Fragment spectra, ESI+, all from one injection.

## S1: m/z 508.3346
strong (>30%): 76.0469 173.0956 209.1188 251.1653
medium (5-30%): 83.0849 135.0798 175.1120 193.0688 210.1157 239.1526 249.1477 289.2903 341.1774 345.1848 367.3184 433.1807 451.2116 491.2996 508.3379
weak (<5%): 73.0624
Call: Unassigned. Elutes at 4.4 min.

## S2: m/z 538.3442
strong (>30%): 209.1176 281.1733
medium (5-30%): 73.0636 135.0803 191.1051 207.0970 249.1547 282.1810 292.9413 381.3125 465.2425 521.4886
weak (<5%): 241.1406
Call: Ion C29H48NO8+, likely [M+NH4]+ of C29H44O8; structure open. Class: Benzene and substituted derivatives. (p = 0.92). Elutes at 5.5 min.
Ranked candidates for C29H44O8 [M+NH4]+: COCC(C)OCC(O)COc1ccc(C(C)(C)c2ccc(OCC(O)COC(C)COC)cc2)cc1 (in silico) (0.20); other (0.80)
Assigned peaks: 135.0803 = C9H11O+; 209.1176 = C12H17O3+; 281.1733 = C16H25O4+; 282.1810 = C16H26O4+•; 381.3125 = C27H41O+

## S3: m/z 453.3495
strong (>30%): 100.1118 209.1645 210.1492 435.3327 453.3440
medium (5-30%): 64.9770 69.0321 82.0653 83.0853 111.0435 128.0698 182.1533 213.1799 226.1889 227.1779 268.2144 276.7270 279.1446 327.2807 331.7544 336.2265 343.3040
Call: Composition C24H45N4O4+; not identified further. Class: Lactams. (p = 1.00). Elutes at 0.9 min.
Assigned peaks: 82.0653 = C5H8N+; 83.0853 = C6H11+; 100.1118 = C6H14N+; 111.0435 = C6H7O2+; 128.0698 = C6H10NO2+; 182.1533 = C11H20NO+; 209.1645 = C12H21N2O+; 210.1492 = C12H20NO2+; 227.1779 = C17H23+; 279.1446 = C15H21NO4+•; 327.2807 = C22H35N2+; 336.2265 = C18H30N3O3+; 435.3327 = C24H43N4O3+ (H2O lost); 453.3440 = C24H45N4O4+ precursor

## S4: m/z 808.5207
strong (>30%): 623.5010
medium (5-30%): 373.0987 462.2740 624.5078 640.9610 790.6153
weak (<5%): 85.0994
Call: [M+H]+ of PS 38:6, C44H74NO10P (rule-based lipid annotation). Elutes at 5.6 min.

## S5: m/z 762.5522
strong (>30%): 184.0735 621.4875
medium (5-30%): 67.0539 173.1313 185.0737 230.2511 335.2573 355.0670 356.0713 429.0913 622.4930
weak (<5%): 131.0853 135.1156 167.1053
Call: Level 3: PC O-36:7 | C44H76NO7P | [M+H]+. Sum composition; the individual chains are not resolved. Elutes at 5.9 min.
Assigned peaks: 67.0539 = C5H7+; 131.0853 = C10H11+; 135.1156 = C10H15+; 173.1313 = C13H17+; 184.0735 = C5H15NO4P+; 335.2573 = C21H35O3+

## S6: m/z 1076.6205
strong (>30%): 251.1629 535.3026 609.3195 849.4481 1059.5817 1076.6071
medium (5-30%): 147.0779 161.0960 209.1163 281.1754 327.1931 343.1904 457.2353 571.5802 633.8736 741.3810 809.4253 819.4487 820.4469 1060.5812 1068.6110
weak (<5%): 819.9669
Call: No confident match or formula. Elutes at 3.4 min.

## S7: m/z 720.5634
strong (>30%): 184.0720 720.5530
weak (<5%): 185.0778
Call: [M+H]+ of PC 31:0, C39H78NO8P (rule-based lipid annotation). Sum composition; the individual chains are not resolved. Elutes at 6.3 min.
Assigned peaks: 184.0720 = C5H15NO4P+; 720.5530 = C39H79NO8P+ precursor

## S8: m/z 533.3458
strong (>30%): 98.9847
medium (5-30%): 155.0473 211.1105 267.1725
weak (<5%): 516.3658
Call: Composition C24H55O8P2+; not identified further. Class: Organic phosphoric acids and derivatives. (p = 0.93). Elutes at 3.1 min.
Ranked candidates for C12H27O4P [2M+H]+: Tributyl phosphate, CCCCOP(=O)(OCCCC)OCCCC (0.30); other (0.70)
Assigned peaks: 98.9847 = H4O4P+; 155.0473 = C4H12O4P+

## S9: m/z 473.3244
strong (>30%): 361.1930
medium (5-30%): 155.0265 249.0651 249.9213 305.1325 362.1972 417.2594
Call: Ion C29H46O3P+, likely [M+H]+ of C29H45O3P; structure open. Class: Benzene and substituted derivatives. (p = 0.92). Elutes at 5.1 min.
Ranked candidates for C29H45O3P [M+H]+: CC(C)(C)c1ccc(OP(C)(=O)Oc2ccc(C(C)(C)C)cc2C(C)(C)C)c(C(C)(C)C)c1 (0.25); bis(2,4-ditert-butylphenyl) methyl phosphite, COP(Oc1ccc(C(C)(C)C)cc1C(C)(C)C)Oc1ccc(C(C)(C)C)cc1C(C)(C)C (0.14); Cc1cc(C(C)(C)C)c(OP(O)Oc2ccc(C(C)(C)C)cc2C(C)(C)C)c(C(C)(C)C)c1 (0.11); other (0.50)
Assigned peaks: 361.1930 = C21H30O3P+

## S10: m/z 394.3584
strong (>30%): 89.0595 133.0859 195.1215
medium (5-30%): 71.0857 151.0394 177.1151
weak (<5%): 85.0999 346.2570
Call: Ion C21H48NO5+, likely [M+NH4]+ of C21H44O5; structure open. Class: Organooxygen compounds. (p = 0.95). Elutes at 3.8 min.
Ranked candidates for C21H44O5 [M+NH4]+: 2-[2-[2-(2-tridecoxyethoxy)ethoxy]ethoxy]ethanol, CCCCCCCCCCCCCOCCOCCOCCOCCO (0.13); 2-[2-[2-(2-tridecan-7-yloxyethoxy)ethoxy]ethoxy]ethanol, CCCCCCC(CCCCCC)OCCOCCOCCOCCO (0.06); CCCCCCCCCCCC(C)OCCOCCOCCOCCO (in silico) (0.04); other (0.77)
Assigned peaks: 71.0857 = C5H11+; 195.1215 = C8H19O5+

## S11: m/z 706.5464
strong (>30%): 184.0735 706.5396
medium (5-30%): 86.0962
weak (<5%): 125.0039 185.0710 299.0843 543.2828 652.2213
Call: Level 3: PC 30:0 | C38H76NO8P | [M+H]+. Elutes at 6.2 min.
Assigned peaks: 86.0962 = C5H12N+; 184.0735 = C5H15NO4P+; 706.5396 = C38H77NO8P+ precursor

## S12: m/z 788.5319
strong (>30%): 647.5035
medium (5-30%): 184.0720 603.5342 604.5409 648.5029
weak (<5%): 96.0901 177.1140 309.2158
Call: Fragments are those of a phosphatidylethanolamine. Mass fits PE 40:8, C45H74NO8P, as [M+H]+. Elutes at 6.0 min.
Assigned peaks: 603.5342 = C39H71O4+; 647.5035 = C43H67O4+

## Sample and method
Acquired on: 6560 Q-TOF LC/MS
Study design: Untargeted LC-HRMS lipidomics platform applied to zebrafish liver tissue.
Sample metadata: run type: pooled QC
Project: Lipidomics of zebrafish liver tissues
Tags: lipidomics
